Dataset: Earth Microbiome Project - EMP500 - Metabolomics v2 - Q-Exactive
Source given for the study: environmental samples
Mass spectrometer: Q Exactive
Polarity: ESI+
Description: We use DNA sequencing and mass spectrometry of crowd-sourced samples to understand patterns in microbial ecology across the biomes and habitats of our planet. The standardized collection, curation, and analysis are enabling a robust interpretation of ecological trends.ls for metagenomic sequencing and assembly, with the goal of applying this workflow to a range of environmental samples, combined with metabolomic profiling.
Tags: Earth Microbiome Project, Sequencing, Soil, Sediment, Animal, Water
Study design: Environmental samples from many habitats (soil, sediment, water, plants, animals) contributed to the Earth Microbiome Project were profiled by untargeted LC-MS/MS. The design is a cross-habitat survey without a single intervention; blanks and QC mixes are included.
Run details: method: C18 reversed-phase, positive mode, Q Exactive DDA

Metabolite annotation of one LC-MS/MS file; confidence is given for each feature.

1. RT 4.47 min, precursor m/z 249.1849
121.101	100
249.185	100	C16H25O2+ (precursor)
93.070	59	C7H9+ loss of C9H16O2
135.117	44
107.086	38	C8H11+ loss of C8H14O2
95.086	34	C7H11+ loss of C9H14O2
81.070	31	C6H9+ loss of C10H16O2
67.055	27	C5H7+ loss of C11H18O2
79.054	26	C6H7+ loss of C10H18O2
133.101	18
Assignment: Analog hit: FA 18:3;O | [M+H-H2O]+ | delta -28.0313 | -C2H4. That gives C16H25O2+. The scaffold is a hypothesis.

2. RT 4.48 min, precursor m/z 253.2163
95.086	100	C7H11+ loss of C9H18O2
217.195	89	C16H25+ loss of 2 H2O
81.070	70	C6H9+ loss of C10H20O2
69.070	60	C5H9+ loss of C11H20O2
109.101	53	C8H13+ loss of C8H16O2
83.086	51	C6H11+ loss of C10H18O2
97.101	43	C7H13+ loss of C9H16O2
121.101	41
193.195	41	C14H25+ loss of C2H4O2
235.206	41	C16H27O+ loss of H2O
Assignment: Ion formula C16H29O2+; adduct and structure open. Confidence 1.00.

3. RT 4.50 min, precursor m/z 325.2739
95.086	100	C7H11+
81.070	91	C6H9+
109.101	76	C8H13+
67.055	54	C5H7+
251.201	39	C16H27O2+ loss of C4H10O
123.117	31
121.101	31
83.086	26	C6H11+
97.101	26	C7H13+
69.070	24	C5H9+
Assignment: Ion formula C20H37O3+; adduct and structure open. Confidence 0.99.

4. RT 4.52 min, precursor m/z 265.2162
95.086	100	C7H11+ loss of C10H18O2
81.070	85	C6H9+ loss of C11H20O2
109.101	51	C8H13+ loss of C9H16O2
265.216	39	C17H29O2+ (precursor)
67.055	39	C5H7+ loss of C12H22O2
121.101	24
93.070	23	C7H9+ loss of C10H20O2
123.117	20
107.086	18	C8H11+ loss of C9H18O2
135.117	16
Assignment: Ion formula C17H29O2+; adduct and structure open. Confidence 1.00.

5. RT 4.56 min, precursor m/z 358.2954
358.295	100	C20H40NO4+ (precursor)
296.295	28	C19H38NO+ loss of CH2O3
294.279	27	C19H36NO+ loss of CH2O2 + H2O
312.290	26	C19H38NO2+ loss of CH2O2
340.285	14	C20H38NO3+ loss of H2O
95.086	14	C7H11+
278.284	11	C19H36N+ loss of CH4O4
81.070	10	C6H9+
322.274	9	C20H36NO2+ loss of 2 H2O
62.060	7	C2H8NO+
Assignment: Best ion formula, uncertain: C20H40NO4+. Possibly formed in the source. Confidence 0.80.

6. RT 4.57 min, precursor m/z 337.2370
337.236	100	C20H33O4+ (precursor)
133.101	58
81.070	54	C6H9+
95.086	50	C7H11+
301.216	49	C20H29O2+ loss of 2 H2O
67.055	39	C5H7+
97.101	33	C7H13+
83.086	33	C6H11+
69.070	30	C5H9+
121.101	29
Assignment: Ion formula C20H33O4+; adduct and structure open. Confidence 1.00.

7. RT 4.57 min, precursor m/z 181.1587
181.159	100	C12H21O+ (precursor)
163.148	93	C12H19+ loss of H2O
83.086	72	C6H11+ loss of C6H10O
81.070	58	C6H9+ loss of C6H12O
107.086	56	C8H11+ loss of C4H10O
121.101	51
95.086	45	C7H11+ loss of C5H10O
69.070	45	C5H9+ loss of C7H12O
55.055	43	C4H7+ loss of C8H14O
97.101	39	C7H13+ loss of C5H8O
Assignment: Ion formula C12H21O+; adduct and structure open. Confidence 1.00.

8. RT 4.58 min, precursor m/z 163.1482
163.148	100	C12H19+ (precursor)
107.086	70	C8H11+ loss of C4H8
121.101	46
93.070	40	C7H9+ loss of C5H10
81.070	34	C6H9+ loss of C6H10
95.086	32	C7H11+ loss of C5H8
79.054	17	C6H7+ loss of C6H12
135.117	14
69.070	11	C5H9+ loss of C7H10
83.086	9	C6H11+ loss of C6H8
Assignment: Ion formula C12H19+; adduct and structure open. Confidence 1.00.

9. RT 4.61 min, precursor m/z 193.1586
193.159	100	C13H21O+ (precursor)
175.148	74	C13H19+ loss of H2O
95.086	45	C7H11+ loss of C6H10O
133.101	34
81.070	28	C6H9+ loss of C7H12O
119.086	27	C9H11+ loss of C4H10O
109.101	25	C8H13+ loss of C5H8O
149.133	18	C11H17+ loss of C2H4O
93.070	17	C7H9+ loss of C6H12O
147.117	17	C11H15+ loss of C2H6O
Assignment: Ion formula C13H21O+; adduct and structure open. Confidence 1.00.

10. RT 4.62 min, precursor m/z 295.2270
81.070	100	C6H9+
95.086	100	C7H11+
121.101	71
67.055	67	C5H7+
277.216	65	C18H29O2+ loss of H2O
109.101	59	C8H13+ loss of C10H18O3
93.070	54	C7H9+
135.117	51
107.086	46	C8H11+ loss of C10H20O3
295.226	35	C18H31O3+ (precursor)
Assignment: Ion formula C18H31O3+; adduct and structure open. Confidence 1.00.

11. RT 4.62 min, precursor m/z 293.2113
95.086	100	C7H11+ loss of C11H18O3
81.070	99	C6H9+
293.212	64	C18H29O3+ (precursor)
109.101	60	C8H13+ loss of C10H16O3
67.055	60	C5H7+
121.101	51
135.117	47
93.070	41	C7H9+
107.086	41	C8H11+ loss of C10H18O3
79.054	26	C6H7+
Assignment: Ion formula C18H29O3+; adduct and structure open. Confidence 1.00.

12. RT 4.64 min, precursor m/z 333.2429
135.117	100
121.101	85
333.242	67	C21H33O3+ (precursor)
93.070	56	C7H9+
107.086	49	C8H11+
81.070	47	C6H9+
95.086	43	C7H11+
149.133	32	C11H17+ loss of C10H16O3
79.054	31	C6H7+
67.055	27	C5H7+
Assignment: Ion formula C21H33O3+; adduct and structure open. Confidence 1.00.

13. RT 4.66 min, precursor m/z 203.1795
203.179	100	C15H23+ (precursor)
147.117	68	C11H15+ loss of C4H8
95.086	35	C7H11+ loss of C8H12
133.101	31
105.070	27	C8H9+ loss of C7H14
119.086	25	C9H11+ loss of C6H12
109.101	22	C8H13+ loss of C7H10
81.070	21	C6H9+ loss of C9H14
121.101	19
161.132	18	C12H17+ loss of C3H6
Assignment: Ion formula C15H23+; adduct and structure open. Confidence 1.00.

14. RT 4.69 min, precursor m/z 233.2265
121.101	100
135.117	68
233.226	67	C17H29+ (precursor)
95.086	54	C7H11+ loss of C10H18
81.070	51	C6H9+ loss of C11H20
93.070	42	C7H9+ loss of C10H20
107.086	36	C8H11+ loss of C9H18
149.133	35	C11H17+ loss of C6H12
67.055	34	C5H7+ loss of C12H22
109.101	27	C8H13+ loss of C9H16
Assignment: Ion formula C17H29+; adduct and structure open. Confidence 1.00.

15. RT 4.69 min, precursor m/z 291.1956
291.195	100	C18H27O3+ (precursor)
81.070	79	C6H9+
273.185	78	C18H25O2+ loss of H2O
95.086	72	C7H11+ loss of C11H16O3
121.101	62
93.070	57	C7H9+ loss of C11H18O3
135.117	54
107.086	53	C8H11+ loss of C10H16O3
67.055	48	C5H7+
119.086	46	C9H11+ loss of C9H16O3
Assignment: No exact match. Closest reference: FA 18:2;O3 ([M+H-2H2O]+ 293.2111), shifted by -2.0157 (-H2). That gives C18H27O3+. The scaffold is a hypothesis.

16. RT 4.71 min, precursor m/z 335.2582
95.086	100	C7H11+
81.070	69	C6H9+
109.101	57	C8H13+
67.055	34	C5H7+
335.258	25	C21H35O3+ (precursor)
123.117	24
57.034	16	C3H5O+
121.101	11
93.070	10	C7H9+
107.086	10	C8H11+
Assignment: Ion formula C21H35O3+; adduct and structure open. Confidence 1.00.

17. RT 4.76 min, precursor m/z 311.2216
81.070	100	C6H9+
121.101	96
139.112	94	C9H15O+ loss of C9H16O3
95.086	91	C7H11+
203.128	76	C10H19O4+ loss of C8H12
93.070	54	C7H9+
275.201	54	C18H27O2+ loss of 2 H2O
109.101	49	C8H13+
67.055	49	C5H7+
69.070	44	C5H9+
Assignment: Ion formula C18H31O4+; adduct and structure open. Confidence 1.00.

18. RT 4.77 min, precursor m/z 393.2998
81.070	100	C6H9+
95.086	100	C7H11+
357.279	99	C24H37O2+ loss of 2 H2O
121.101	61
67.055	60	C5H7+
375.289	56	C24H39O3+ loss of H2O
109.101	48	C8H13+
93.070	46	C7H9+
107.086	41	C8H11+
135.117	36
Assignment: Ion formula C24H41O4+; adduct and structure open. Confidence 1.00.

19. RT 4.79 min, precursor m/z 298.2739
252.269	100	C17H34N+ loss of CH2O2
298.274	16	C18H36NO2+ (precursor)
95.086	11	C7H11+
81.070	9	C6H9+
83.086	7	C6H11+
69.070	7	C5H9+
109.101	6	C8H13+ loss of C10H23NO2
97.101	6	C7H13+
67.055	5	C5H7+
55.055	4	C4H7+
Assignment: Ion C18H36NO2+, likely [M+H]+ of C18H35NO2; structure open. Confidence 0.94.
Chance of each structure for C18H35NO2 [M+H]+: 2-aminooctadec-9-enoic acid, CCCCCCCCC=CCCCCCCC(N)C(=O)O, p=0.24; 6-dodecylpiperidine-2-carboxylic acid, CCCCCCCCCCCCC1CCCC(C(=O)O)N1, p=0.06; something else, p=0.70

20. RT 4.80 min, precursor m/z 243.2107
243.211	100	C18H27+ (precursor)
161.132	20	C12H17+ loss of C6H10
173.132	19	C13H17+ loss of C5H10
147.117	18	C11H15+ loss of C7H12
131.086	16	C10H11+ loss of C8H16
145.101	16	C11H13+ loss of C7H14
159.117	15	C12H15+ loss of C6H12
187.148	14	C14H19+ loss of C4H8
121.101	12
95.086	11	C7H11+ loss of C11H16
Assignment: Ion formula C18H27+; adduct and structure open. Confidence 1.00.

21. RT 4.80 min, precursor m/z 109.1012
67.055	100	C5H7+ loss of C3H6
109.101	58	C8H13+ (precursor)
81.070	24	C6H9+ loss of C2H4
55.055	8	C4H7+ loss of C4H6
79.054	5	C6H7+ loss of C2H6
107.085	3
69.070	3
65.039	3
Assignment: Ion formula C8H13+; adduct and structure open. Confidence 1.00.

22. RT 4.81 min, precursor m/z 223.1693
95.086	100	C7H11+ loss of C7H12O2
81.070	76	C6H9+ loss of C8H14O2
109.101	43	C8H13+ loss of C6H10O2
67.055	31	C5H7+ loss of C9H16O2
223.169	31	C14H23O2+ (precursor)
121.101	25
107.086	20	C8H11+ loss of C6H12O2
187.148	20	C14H19+ loss of 2 H2O
93.070	16	C7H9+ loss of C7H14O2
163.148	14	C12H19+ loss of C2H4O2
Assignment: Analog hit: FA 18:3 | [M+H]+ | delta -56.0626 | -C4H8. So [M+H]+ of C14H22O2. Most simply C4H8 fewer (shorter chain), position undetermined. The scaffold is a hypothesis.

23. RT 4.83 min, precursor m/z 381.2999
95.086	100	C7H11+
81.070	76	C6H9+
109.101	67	C8H13+
307.263	50	C20H35O2+ loss of C3H6O2
67.055	42	C5H7+
289.252	36	C20H33O+ loss of C3H8O3
121.101	29
83.086	26	C6H11+
381.300	24	C23H41O4+ (precursor)
123.117	23
Assignment: Ion formula C23H41O4+; adduct and structure open. Confidence 1.00.

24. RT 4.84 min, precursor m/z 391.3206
95.086	100	C7H11+
81.070	88	C6H9+
109.101	51	C8H13+
67.055	50	C5H7+
391.321	50	C25H43O3+ (precursor)
69.070	34	C5H9+
121.101	28
83.086	27	C6H11+
97.101	21	C7H13+
93.070	20	C7H9+
Assignment: Ion formula C25H43O3+; adduct and structure open. Confidence 0.99.

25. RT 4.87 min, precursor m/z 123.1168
81.070	100	C6H9+ loss of C3H6
67.055	27	C5H7+ loss of C4H8
123.117	21
79.054	9	C6H7+ loss of C3H8
95.086	7	C7H11+ loss of C2H4
55.055	4
57.070	2
69.070	2
95.049	1
Assignment: Ion formula C9H15+; adduct and structure open. Confidence 1.00.

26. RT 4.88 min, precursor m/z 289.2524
289.253	100	C20H33O+ (precursor)
121.101	63
135.117	47
95.086	46	C7H11+ loss of C13H22O
81.070	45	C6H9+
93.070	38	C7H9+ loss of C13H24O
107.085	35	C8H11+ loss of C12H22O
133.101	32
67.055	31	C5H7+
119.085	29	C9H11+ loss of C11H22O
Assignment: Ion formula C20H33O+; adduct and structure open. Confidence 1.00.

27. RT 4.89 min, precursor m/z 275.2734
135.117	100
121.101	63
93.070	58	C7H9+ loss of C13H26
107.085	48	C8H11+ loss of C12H24
147.117	47	C11H15+ loss of C9H20
133.101	47
119.085	44	C9H11+ loss of C11H24
95.086	43	C7H11+ loss of C13H24
105.070	42	C8H9+ loss of C12H26
81.070	34	C6H9+ loss of C14H26
Assignment: Ion formula C20H35+; adduct and structure open. Confidence 0.99.

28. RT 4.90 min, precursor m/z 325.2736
95.086	100	C7H11+
81.070	84	C6H9+
109.101	59	C8H13+
307.263	46	C20H35O2+ loss of H2O
67.055	43	C5H7+
69.070	31	C5H9+
121.101	30
83.086	29	C6H11+
123.117	27
97.101	23	C7H13+
Assignment: Ion formula C20H37O3+; adduct and structure open. Confidence 1.00.

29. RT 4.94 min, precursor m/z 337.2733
69.070	100	C5H9+
83.086	77	C6H11+
81.070	67	C6H9+
95.086	65	C7H11+
97.101	62	C7H13+
337.274	58	C21H37O3+ (precursor)
55.055	49	C4H7+
109.101	38	C8H13+
67.055	35	C5H7+
121.101	25
Assignment: Ion formula C21H37O3+; adduct and structure open. Confidence 1.00.

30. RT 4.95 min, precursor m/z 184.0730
184.073	100	C5H15NO4P+ (precursor)
86.097	68	C5H12N+ loss of H3PO4
125.000	47	C2H6O4P+ loss of C3H9N
60.081	13	C3H10N+ loss of C2H5O4P
98.984	3	H4O4P+ loss of C5H11N
71.073	3
104.107	2
Assignment: Ion formula C5H15NO4P+; adduct and structure open. Confidence 1.00.

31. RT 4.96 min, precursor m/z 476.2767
335.258	100	C21H35O3+ loss of C2H8NO4P
81.070	28	C6H9+
95.086	25	C7H11+
67.055	21	C5H7+
93.070	15	C7H9+
107.086	11	C8H11+
109.101	10	C8H13+
121.101	9
79.054	9	C6H7+
135.117	8
Assignment: LPE 18:3, C23H42NO7P, [M+H]+; lysophosphatidylethanolamine by its class-specific fragments. Double-bond position and branching are not determined.

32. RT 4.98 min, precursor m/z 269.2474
95.086	100	C7H11+ loss of C10H22O2
81.070	68	C6H9+ loss of C11H24O2
269.248	53	C17H33O2+ (precursor)
69.070	43	C5H9+
109.101	42	C8H13+ loss of C9H20O2
57.070	41	C4H9+
67.055	38	C5H7+
71.086	38	C5H11+ loss of C12H22O2
85.065	36	C5H9O+ loss of C12H24O
99.080	30	C6H11O+ loss of C11H22O
Assignment: Ion formula C17H33O2+; adduct and structure open. Confidence 1.00.

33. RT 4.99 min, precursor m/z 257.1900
257.189	100	C18H25O+ (precursor)
145.101	71	C11H13+ loss of C7H12O
239.179	57	C18H23+ loss of H2O
131.085	37	C10H11+ loss of C8H14O
157.101	29	C12H13+ loss of C6H12O
159.117	28	C12H15+ loss of C6H10O
183.117	26	C14H15+ loss of C4H10O
171.117	25	C13H15+ loss of C5H10O
95.086	20	C7H11+ loss of C11H14O
197.132	20	C15H17+ loss of C3H8O
Assignment: Ion formula C18H25O+; adduct and structure open. Confidence 1.00.

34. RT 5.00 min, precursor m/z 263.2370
263.237	100	C18H31O+ (precursor)
95.086	90	C7H11+ loss of C11H20O
81.070	78	C6H9+ loss of C12H22O
109.101	49	C8H13+ loss of C10H18O
67.055	49	C5H7+ loss of C13H24O
121.101	34
149.133	30	C11H17+ loss of C7H14O
135.117	29
245.226	28	C18H29+ loss of H2O
123.117	25
Assignment: Ion formula C18H31O+; adduct and structure open. Confidence 1.00.

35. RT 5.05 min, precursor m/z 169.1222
81.070	100	C6H9+ loss of C4H8O2
67.055	46	C5H7+ loss of C5H10O2
123.117	45
109.101	39	C8H13+ loss of C2H4O2
69.070	17	C5H9+ loss of C5H8O2
133.101	16
95.086	13	C7H11+ loss of C3H6O2
151.112	12	C10H15O+ loss of H2O
95.049	12	C6H7O+ loss of C4H10O
107.086	11	C8H11+ loss of C2H6O2
Assignment: Ion formula C10H17O2+; adduct and structure open. Confidence 1.00.

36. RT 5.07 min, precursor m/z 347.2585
329.247	100	C22H33O2+ loss of H2O
161.132	95	C12H17+ loss of C10H18O3
347.258	50	C22H35O3+ (precursor)
81.070	26	C6H9+
121.101	25
93.070	23	C7H9+
145.101	22	C11H13+
119.086	20	C9H11+
95.086	20	C7H11+
67.055	19	C5H7+
Assignment: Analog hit: FA 18:2;O3 | [M+H-2H2O]+ | delta +54.0470 | +C4H6. That gives C22H35O3+. The scaffold is a hypothesis.

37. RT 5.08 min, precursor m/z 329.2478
329.247	100	C22H33O2+ (precursor)
131.085	14	C10H11+ loss of C12H22O2
145.101	14	C11H13+ loss of C11H20O2
95.086	11	C7H11+
81.070	11	C6H9+
311.237	10	C22H31O+ loss of H2O
159.117	9	C12H15+ loss of C10H18O2
121.101	8
173.132	8	C13H17+ loss of C9H16O2
187.148	7	C14H19+ loss of C8H14O2
Assignment: Ion formula C22H33O2+; adduct and structure open. Confidence 1.00.

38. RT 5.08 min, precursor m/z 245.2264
245.226	100	C18H29+ (precursor)
133.101	36
147.117	31	C11H15+ loss of C7H14
161.132	29	C12H17+ loss of C6H12
119.085	26	C9H11+ loss of C9H18
95.085	25	C7H11+ loss of C11H18
81.070	23	C6H9+ loss of C12H20
175.148	22	C13H19+ loss of C5H10
121.101	21
105.070	19	C8H9+ loss of C10H20
Assignment: Ion formula C18H29+; adduct and structure open. Confidence 1.00.
